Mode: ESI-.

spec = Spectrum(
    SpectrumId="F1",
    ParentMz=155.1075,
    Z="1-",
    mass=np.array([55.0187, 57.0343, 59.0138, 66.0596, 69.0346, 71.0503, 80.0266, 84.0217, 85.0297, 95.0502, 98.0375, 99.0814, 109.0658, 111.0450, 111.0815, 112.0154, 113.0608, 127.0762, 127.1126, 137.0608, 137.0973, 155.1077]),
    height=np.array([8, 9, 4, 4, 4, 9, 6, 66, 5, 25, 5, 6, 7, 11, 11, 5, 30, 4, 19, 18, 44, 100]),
    ion=["C3H3O- loss of C6H12O", "C3H5O- loss of C6H10O", "C2H3O2- loss of C7H12", "", "C4H5O- loss of C5H10O", "C4H7O- loss of C5H8O", "", "", "C4H5O2- loss of C5H10", "C6H7O- loss of C3H8O", "", "C6H11O- loss of C3H4O", "C7H9O- loss of C2H6O", "C6H7O2- loss of C3H8", "C7H11O- loss of C2H4O", "", "C6H9O2- loss of C3H6", "C7H11O2- loss of C2H4", "C8H15O- loss of CO", "", "C9H13O- loss of H2O", "C9H15O2- precursor"]
)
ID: Composition C9H15O2-; not identified further. tR 1.6 min. Collision energy 40.

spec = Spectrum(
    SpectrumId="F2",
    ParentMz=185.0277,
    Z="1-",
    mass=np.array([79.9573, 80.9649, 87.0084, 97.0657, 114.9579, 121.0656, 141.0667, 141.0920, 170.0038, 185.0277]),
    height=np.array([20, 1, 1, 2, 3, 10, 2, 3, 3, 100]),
    ion=["", "HO3S- loss of C8H8", "C3H3O3- loss of C5H6S", "C6H9O- loss of C2O2S", "", "C8H9O- loss of O2S", "", "", "C7H6O3S-•", "C8H9O3S- precursor"]
)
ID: Composition C8H9O3S-; not identified further. Likely class: Benzene and substituted derivatives. tR 1.6 min. Collision energy 40.

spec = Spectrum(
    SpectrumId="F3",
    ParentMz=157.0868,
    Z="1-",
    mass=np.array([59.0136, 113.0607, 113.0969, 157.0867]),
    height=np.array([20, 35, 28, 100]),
    ion=["C2H3O2- loss of C6H10O", "C6H9O2- loss of C2H4O", "C7H13O- loss of CO2", "C8H13O3- precursor"]
)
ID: Likely formula C8H14O3 ([M-H]-, ion C8H13O3-). tR 1.6 min. Collision energy 40.
Chance of each structure for C8H14O3 [M-H]-: 4-tert-butyl-5-hydroxyoxolan-2-one, CC(C)(C)C1CC(=O)OC1O 16%; 2-Oxooctanoic acid, CCCCCCC(=O)C(=O)O 9%; not listed 75%

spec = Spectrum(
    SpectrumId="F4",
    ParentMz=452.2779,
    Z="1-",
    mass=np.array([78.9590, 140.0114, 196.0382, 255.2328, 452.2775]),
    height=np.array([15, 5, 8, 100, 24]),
    ion=["O3P-", "C2H7NO4P-", "C5H11NO5P-", "C16H31O2- loss of C5H12NO5P", "C21H43NO7P- precursor"]
)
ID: Fragments are those of a lysophosphatidylethanolamine. Mass fits LPE 16:0, C21H44NO7P, as [M-H]-. The spectrum gives chain length, not branching or attachment site. tR 1.7 min. Collision energy 40.

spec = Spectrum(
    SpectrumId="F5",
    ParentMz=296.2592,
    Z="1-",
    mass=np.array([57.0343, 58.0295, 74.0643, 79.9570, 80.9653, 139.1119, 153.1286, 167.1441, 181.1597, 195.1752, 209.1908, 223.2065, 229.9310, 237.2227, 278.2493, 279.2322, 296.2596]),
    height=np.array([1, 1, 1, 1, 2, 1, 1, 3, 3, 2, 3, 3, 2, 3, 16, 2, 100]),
    ion=["C3H5O-", "C2H4NO-", "", "", "", "C9H15O- loss of C9H19NO", "C10H17O- loss of C8H17NO", "C11H19O- loss of C7H15NO", "C12H21O- loss of C6H13NO", "C13H23O- loss of C5H11NO", "C14H25O- loss of C4H9NO", "C15H27O- loss of C3H7NO", "", "C16H29O- loss of C2H5NO", "C18H32NO- loss of H2O", "C18H31O2- loss of NH3", "C18H34NO2- precursor"]
)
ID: Composition C18H34NO2-; not identified further. tR 1.7 min. Collision energy 40.

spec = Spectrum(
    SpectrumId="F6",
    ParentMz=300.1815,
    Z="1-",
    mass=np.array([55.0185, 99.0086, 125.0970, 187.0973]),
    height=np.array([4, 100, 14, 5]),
    ion=["C3H3O-", "C4H3O3-", "C8H13O- loss of C7H13NO4", "C9H15O4- loss of C6H11NO"]
)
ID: Likely formula C15H27NO5 ([M-H]-, ion C15H26NO5-). tR 1.7 min. Collision energy 40.

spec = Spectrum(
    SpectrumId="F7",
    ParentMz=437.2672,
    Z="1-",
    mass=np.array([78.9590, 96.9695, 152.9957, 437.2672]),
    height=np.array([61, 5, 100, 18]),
    ion=["O3P-", "H2O4P-", "C3H6O5P-", "C21H42O7P- precursor"]
)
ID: Lipid LPA 18:0 (C21H43O7P, [M-H]-), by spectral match. Branching and the place of the chain on the backbone are not determined. Class: lysophosphatidic acid. tR 1.7 min. Collision energy 40.

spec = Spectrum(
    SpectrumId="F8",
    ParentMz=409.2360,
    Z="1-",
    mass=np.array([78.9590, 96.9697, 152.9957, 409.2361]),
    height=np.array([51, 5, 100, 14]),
    ion=["O3P-", "H2O4P-", "C3H6O5P-", "C19H38O7P- precursor"]
)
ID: Composition C19H38O7P-; not identified further. Likely class: Glycerophospholipids. tR 1.7 min. Collision energy 40.

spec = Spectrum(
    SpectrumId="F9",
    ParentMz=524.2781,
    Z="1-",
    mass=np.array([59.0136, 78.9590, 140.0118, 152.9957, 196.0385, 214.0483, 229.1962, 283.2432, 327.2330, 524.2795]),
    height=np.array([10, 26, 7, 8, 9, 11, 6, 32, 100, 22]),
    ion=["C2H3O2-", "O3P-", "C2H7NO4P-", "C3H6O5P-", "C5H11NO5P-", "C5H13NO6P-", "C17H25-", "C21H31-", "C22H31O2- loss of C5H12NO5P", "C27H43NO7P- precursor"]
)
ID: Fragments are those of a lysophosphatidylethanolamine. Mass fits LPE 22:6, C27H44NO7P, as [M-H]-. The chain is known only by its carbons and double bonds. tR 1.7 min. Collision energy 40.

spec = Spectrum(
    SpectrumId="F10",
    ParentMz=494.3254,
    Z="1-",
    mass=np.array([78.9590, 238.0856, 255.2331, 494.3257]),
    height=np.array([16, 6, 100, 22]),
    ion=["O3P-", "C8H17NO5P-", "C16H31O2-", "C24H49NO7P- precursor"]
)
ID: Composition C24H49NO7P-; not identified further. tR 1.7 min. Collision energy 40.

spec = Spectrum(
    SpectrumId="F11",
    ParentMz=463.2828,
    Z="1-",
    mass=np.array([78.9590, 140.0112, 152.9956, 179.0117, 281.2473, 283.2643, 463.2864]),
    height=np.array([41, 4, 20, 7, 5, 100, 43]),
    ion=["O3P-", "", "C3H6O5P-", "C5H8O5P-", "", "C18H35O2- loss of C5H9O5P", "C23H44O7P- precursor"]
)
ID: Likely formula C23H45O7P ([M-H]-, ion C23H44O7P-). Likely class: Glycerophospholipids. tR 1.7 min. Collision energy 40.

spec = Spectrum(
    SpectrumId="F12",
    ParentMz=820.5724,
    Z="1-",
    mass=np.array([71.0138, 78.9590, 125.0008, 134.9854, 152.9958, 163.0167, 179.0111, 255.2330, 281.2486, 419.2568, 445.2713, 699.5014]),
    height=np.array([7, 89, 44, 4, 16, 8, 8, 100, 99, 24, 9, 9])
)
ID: Unknown. tR 1.7 min. Collision energy 40.

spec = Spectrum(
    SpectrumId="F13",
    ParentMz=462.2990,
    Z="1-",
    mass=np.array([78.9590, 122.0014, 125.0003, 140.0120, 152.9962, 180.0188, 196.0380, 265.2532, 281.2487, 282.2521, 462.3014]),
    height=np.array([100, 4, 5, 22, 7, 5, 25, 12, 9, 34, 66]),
    ion=["O3P-", "C2H5NO3P-", "C2H6O4P-", "C2H7NO4P-", "C3H6O5P-", "", "C5H11NO5P-", "C18H33O- loss of C5H12NO5P", "C18H33O2- loss of C5H12NO4P", "", "C23H45NO6P- precursor"]
)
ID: Likely formula C23H46NO6P ([M-H]-, ion C23H45NO6P-). Likely class: Glycerophospholipids. tR 1.7 min. Collision energy 40.

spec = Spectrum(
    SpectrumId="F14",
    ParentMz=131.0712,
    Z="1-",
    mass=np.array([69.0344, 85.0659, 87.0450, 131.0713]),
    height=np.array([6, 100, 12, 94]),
    ion=["C4H5O- loss of C2H6O2", "C5H9O- loss of CH2O2", "C4H7O2- loss of C2H4O", "C6H11O3- precursor"]
)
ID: Composition C6H11O3-; not identified further. tR 1.7 min. Collision energy 40.

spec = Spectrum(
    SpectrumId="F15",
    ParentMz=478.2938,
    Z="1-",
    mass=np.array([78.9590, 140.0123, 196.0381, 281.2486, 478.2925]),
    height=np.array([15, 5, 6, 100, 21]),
    ion=["O3P-", "C2H7NO4P-", "C5H11NO5P-", "C18H33O2- loss of C5H12NO5P", "C23H45NO7P- precursor"]
)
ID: lysophosphatidylethanolamine; LPE 18:1; C23H46NO7P; [M-H]-. The chain is known only by its carbons and double bonds. tR 1.8 min. Collision energy 40.

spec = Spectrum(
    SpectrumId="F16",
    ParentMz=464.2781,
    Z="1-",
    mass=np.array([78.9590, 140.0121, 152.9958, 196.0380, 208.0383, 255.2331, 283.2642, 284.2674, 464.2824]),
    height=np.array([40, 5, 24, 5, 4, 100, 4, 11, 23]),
    ion=["O3P-", "C2H7NO4P-", "C3H6O5P-", "C5H11NO5P-", "C6H11NO5P-", "C16H31O2-", "C18H35O2- loss of C4H8NO5P", "", "C22H43NO7P- precursor"]
)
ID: Likely formula C22H44NO7P ([M-H]-, ion C22H43NO7P-). Likely class: Glycerophospholipids. tR 1.8 min. Collision energy 40.

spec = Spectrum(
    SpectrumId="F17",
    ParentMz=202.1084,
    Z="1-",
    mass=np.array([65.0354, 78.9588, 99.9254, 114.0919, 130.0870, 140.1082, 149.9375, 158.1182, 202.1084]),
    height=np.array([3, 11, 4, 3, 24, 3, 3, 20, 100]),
    ion=["", "", "", "C6H12NO- loss of C3H4O3", "C6H12NO2- loss of C3H4O2", "C8H14NO- loss of CH2O3", "", "C8H16NO2- loss of CO2", "C9H16NO4- precursor"]
)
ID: Composition C9H16NO4-; not identified further. Likely class: Carboxylic acids and derivatives. tR 1.8 min. Collision energy 40.

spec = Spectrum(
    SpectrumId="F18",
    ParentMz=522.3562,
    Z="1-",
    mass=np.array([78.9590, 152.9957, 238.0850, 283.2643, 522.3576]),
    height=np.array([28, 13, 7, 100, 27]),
    ion=["O3P-", "C3H6O5P-", "C8H17NO5P-", "C18H35O2-", "C26H53NO7P- precursor"]
)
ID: Composition C26H53NO7P-; not identified further. Likely class: Glycerophospholipids. tR 1.8 min. Collision energy 40.

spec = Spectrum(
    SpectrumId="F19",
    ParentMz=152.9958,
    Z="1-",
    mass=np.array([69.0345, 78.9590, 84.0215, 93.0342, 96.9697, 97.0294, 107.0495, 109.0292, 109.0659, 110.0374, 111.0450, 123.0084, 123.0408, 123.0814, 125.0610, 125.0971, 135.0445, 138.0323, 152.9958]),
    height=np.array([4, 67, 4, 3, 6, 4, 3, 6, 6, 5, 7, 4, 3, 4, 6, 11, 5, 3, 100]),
    ion=["", "O3P- loss of C3H6O2", "", "", "H2O4P- loss of C3H4O", "", "", "", "", "", "", "", "", "", "", "", "", "", "C3H6O5P- precursor"]
)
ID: Composition C3H6O5P-; not identified further. Possibly formed in the source. tR 1.8 min. Collision energy 40.

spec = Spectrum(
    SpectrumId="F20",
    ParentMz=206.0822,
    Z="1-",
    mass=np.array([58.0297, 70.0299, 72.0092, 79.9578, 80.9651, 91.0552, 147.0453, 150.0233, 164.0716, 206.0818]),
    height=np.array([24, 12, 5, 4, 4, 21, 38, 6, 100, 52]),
    ion=["C2H4NO- loss of C9H8O2", "C3H4NO- loss of C8H8O2", "C2H2NO2- loss of C9H10O", "", "", "C7H7- loss of C4H5NO3", "C9H7O2- loss of C2H5NO", "", "C9H10NO2- loss of C2H2O", "C11H12NO3- precursor"]
)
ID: Neutral formula C11H13NO3 ([M-H]-); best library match N-acetylphenylalanine, SMILES N(C(C)=O)C(Cc1ccccc1)C(=O)O. (Carboxylic acids and derivatives). tR 1.8 min. Collision energy 40.

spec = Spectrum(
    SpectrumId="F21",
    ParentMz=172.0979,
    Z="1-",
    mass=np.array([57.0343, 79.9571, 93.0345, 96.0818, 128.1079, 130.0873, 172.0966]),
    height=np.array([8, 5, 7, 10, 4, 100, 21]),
    ion=["C3H5O- loss of C5H9NO2", "", "C6H5O- loss of C2H9NO2", "C6H10N- loss of C2H4O3", "C7H14NO- loss of CO2", "C6H12NO2- loss of C2H2O", "C8H14NO3- precursor"]
)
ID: Composition C8H14NO3-; not identified further. This ion alone may not settle the call. tR 1.8 min. Collision energy 40.

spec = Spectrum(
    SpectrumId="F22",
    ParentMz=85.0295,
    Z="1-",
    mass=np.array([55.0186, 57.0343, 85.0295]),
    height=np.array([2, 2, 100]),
    ion=["C3H3O- loss of CH2O", "C3H5O- loss of CO", "C4H5O2- precursor"]
)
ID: Likely formula C4H6O2 ([M-H]-, ion C4H5O2-). tR 1.8 min. Collision energy 40.
Chance of each structure for C4H6O2 [M-H]-: Methacrylic acid, C=C(C)C(=O)O 33%; Crotonic acid, CC=CC(=O)O 14%; not listed 53%

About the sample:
Acquired on: Thermo Q Exactive HF-X Orbitrap
Method: data-dependent MS/MS, negative mode
Run type: pooled QC
Sample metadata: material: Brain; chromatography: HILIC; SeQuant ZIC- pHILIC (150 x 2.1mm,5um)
Data set: Balancing brain metabolic states during sickness and recovery sleep
Accession: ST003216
